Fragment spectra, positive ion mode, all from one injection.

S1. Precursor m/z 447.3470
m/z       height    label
429.3373  349       C28H45O3+ loss of H2O
411.3271  665       C28H43O2+ loss of 2 H2O
221.1538  1000      C14H21O2+
175.1125  547       C12H15O+
147.1172  412       C11H15+
119.0858  347       C9H11+
107.0858  825       C8H11+
95.0856   411       C7H11+
81.0701   537       C6H9+
69.0703   458       C5H9+
ID: Ion formula C28H47O4+; adduct and structure open. Confidence 0.99. It comes off at 381 s.

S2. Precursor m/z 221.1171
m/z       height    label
221.1172  1000      C13H17O3+ precursor
203.1430  121
175.1482  59
175.1119  315       C12H15O+ loss of CH2O2
161.1321  216
161.0961  126       C11H13O+ loss of C2H4O2
137.0959  104       C9H13O+ loss of C4H4O2
133.1009  94        C10H13+ loss of C3H4O3
119.0856  152       C9H11+
105.0701  104       C8H9+
ID: Ion formula C13H17O3+; adduct and structure open. Confidence 1.00. It comes off at 210 s.

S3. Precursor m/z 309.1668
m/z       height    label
309.1671  997       C15H26NaO5+ precursor
291.2101  226
291.1566  1000      C15H24NaO4+ loss of H2O
263.1625  339       C14H24NaO3+ loss of CH2O2
251.1802  253
131.0860  75        C10H11+
121.1017  76        C9H13+
107.0857  77        C8H11+
95.0858   96        C7H11+
93.0701   78        C7H9+
ID: Ion C15H26NaO5+, likely [M+Na]+ of C15H26O5; structure open. Confidence 0.94. It comes off at 281 s.

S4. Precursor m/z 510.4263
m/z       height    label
492.4171  127       C29H54N3O3+ loss of H2O
470.3681  110
469.3661  594
336.2903  99        C21H38NO2+
308.2950  100       C20H38NO+
134.0993  23
104.1070  141       C5H14NO+
71.9998   22
70.0655   1000      C4H8N+
ID: Ion C29H56N3O4+, likely [M+H]+ of C29H55N3O4; structure open. Confidence 0.92. It comes off at 465 s.

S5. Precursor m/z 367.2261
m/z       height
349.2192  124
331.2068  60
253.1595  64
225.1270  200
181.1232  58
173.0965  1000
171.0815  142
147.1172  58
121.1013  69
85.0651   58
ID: Not annotated. It comes off at 354 s.

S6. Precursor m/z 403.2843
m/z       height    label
403.2867  1000      C25H39O4+ precursor
385.2756  965       C25H37O3+ loss of H2O
367.2643  851       C25H35O2+ loss of 2 H2O
349.2523  335       C25H33O+ loss of 3 H2O
177.1279  231       C12H17O+
159.1172  330       C12H15+
145.1014  231       C11H13+
107.0856  388       C8H11+
95.0858   335       C7H11+
93.0700   242       C7H9+
ID: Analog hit: Muricholic acid | CC(CCC(=O)O)C1CCC2C3C(O)C(O)C4CC(O)CCC4(C)C3CCC12C | [M+H-2H2O]+ | delta +30.0106 | +CH2O. That gives C25H39O4+. The formula is firmer than the structure. It comes off at 273 s.

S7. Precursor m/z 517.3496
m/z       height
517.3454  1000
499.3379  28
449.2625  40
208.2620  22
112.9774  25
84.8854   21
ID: Not annotated. It comes off at 343 s.

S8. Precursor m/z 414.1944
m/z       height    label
395.2950  236
333.1516  1000      C19H25O3S+ loss of CH7NO3
315.2329  245
269.1904  467       C19H25O+
269.0846  234       C13H17O4S+
109.1013  750       C8H13+
107.0857  265       C8H11+
99.0806   289       C6H11O+
95.0856   280       C7H11+
81.0701   357       C6H9+
ID: Ion C20H32NO6S+, likely [M+NH4]+ of C20H28O6S; structure open. Confidence 0.93. It comes off at 223 s.

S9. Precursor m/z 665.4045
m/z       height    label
636.2628  38
523.7349  37
315.1963  300       C20H27O3+
297.1844  197       C20H25O2+
270.1929  116
269.1900  1000      C19H25O+
253.1944  40
251.1799  286       C19H23+
175.1125  302       C12H15O+
145.1012  173       C11H13+
ID: Ion formula C40H57O8+; adduct and structure open. Confidence 0.94. It comes off at 239 s.

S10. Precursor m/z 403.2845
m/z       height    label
386.2778  66
385.2747  1000      C25H37O3+ loss of H2O
189.1273  53        C13H17O+
177.1276  109       C12H17O+
175.1119  232       C12H15O+
171.1172  46        C13H15+
157.1014  61        C12H13+
147.1169  46        C11H15+
95.0858   136       C7H11+
81.0701   115       C6H9+
ID: Level 3: related to the [M+H]+ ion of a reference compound, COC(=O)CCC(C)C1CCC2C3CC(=O)C4CC(O)CCC4(C)C3CCC12C, with -H2 (-2.0157 Da). Likely C25H38O4, observed as [M+H]+. The link is tentative. It comes off at 348 s.

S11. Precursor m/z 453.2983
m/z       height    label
453.2991  1000      C27H42NaO4+ precursor
334.0266  63
277.0578  59
159.1176  65        C12H15+
133.1017  98        C10H13+
121.1010  110       C9H13+
119.0855  74        C9H11+
109.1015  187       C8H13+
107.0856  85        C8H11+
81.0701   82        C6H9+
ID: Ion formula C27H42NaO4+; adduct and structure open. This ion alone may not settle the call. Confidence 0.96. It comes off at 289 s.

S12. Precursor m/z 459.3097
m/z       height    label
423.2893  327       C28H39O3+ loss of 2 H2O
277.1798  1000      C17H25O3+
147.1169  225       C11H15+
145.1014  147       C11H13+
133.1015  140       C10H13+
121.1013  450       C9H13+
109.1013  352       C8H13+
107.0857  388       C8H11+
95.0857   378       C7H11+
81.0702   258       C6H9+
ID: Tentative composition C28H43O5+. Confidence 0.90. It comes off at 260 s.

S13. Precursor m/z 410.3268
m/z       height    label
357.2798  1000      C24H37O2+ loss of 2 H2O + NH3
161.1326  346       C12H17+
159.1175  106       C12H15+
149.0965  124       C10H13O+
135.1171  290       C10H15+
121.1018  200       C9H13+
109.1014  124       C8H13+
107.0856  227       C8H11+
95.0856   287       C7H11+
81.0704   351       C6H9+
ID: Ion formula C24H44NO4+; adduct and structure open. Confidence 1.00. It comes off at 320 s.

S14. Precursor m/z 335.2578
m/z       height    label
335.2582  1000      C21H35O3+ precursor
303.2322  69        C20H31O2+ loss of CH4O
279.1964  69        C17H27O3+ loss of C4H8
180.1465  49
179.1433  465       C12H19O+
175.9398  38
137.0968  49        C9H13O+
123.0806  248       C8H11O+
95.0858   129       C7H11+
81.0701   46        C6H9+
ID: Ion formula C21H35O3+; adduct and structure open. Confidence 0.99. It comes off at 443 s.

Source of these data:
Organism or sample type: Rattus norvegicus
MS platform: Q Exactive
Preparation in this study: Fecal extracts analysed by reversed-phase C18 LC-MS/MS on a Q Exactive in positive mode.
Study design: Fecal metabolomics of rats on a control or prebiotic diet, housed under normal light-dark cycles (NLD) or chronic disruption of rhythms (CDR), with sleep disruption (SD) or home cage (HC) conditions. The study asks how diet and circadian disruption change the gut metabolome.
Material: feces
Setting: chronic disruption of rhythms
Treatment: prebiotic diet
Dataset: ONR Primary - Rat - fecal
Keywords: ONR, Stool, metabolomics, sleep, GNPS
Repository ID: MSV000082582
